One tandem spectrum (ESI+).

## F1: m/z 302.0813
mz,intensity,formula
51.022,22,C4H3+
65.038,7,C5H5+
75.023,21,
76.025,7,
77.039,100,C6H5+
89.039,13,C7H5+
101.038,34,C8H5+
102.041,7,
105.035,8,C7H5O+
115.053,48,C9H7+
116.050,16,C8H6N+
128.050,17,C9H6N+
140.049,14,C10H6N+
142.066,8,
164.063,8,
165.068,13,C13H9+
177.059,8,
189.067,18,C15H9+
191.075,8,
200.060,37,
201.066,19,
202.078,21,
216.080,52,C16H10N+
217.086,30,
226.062,11,
227.072,30,
228.076,17,
229.087,8,
Result: Likely formula C19H11NO3 ([M+H]+, ion C19H12NO3+). (p = 0.94). RT = 1.7 min

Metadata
Species: Antarctic bacteria
Instrument: Agilent QTOF
Study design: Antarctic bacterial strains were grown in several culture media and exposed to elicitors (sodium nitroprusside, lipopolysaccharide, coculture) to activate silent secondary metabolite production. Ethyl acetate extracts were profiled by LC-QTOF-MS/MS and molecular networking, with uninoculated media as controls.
This injection: medium: YES
Data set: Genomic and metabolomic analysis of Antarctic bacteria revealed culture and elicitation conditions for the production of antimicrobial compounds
Keywords: Metabolome, Antarctic, Bacteria
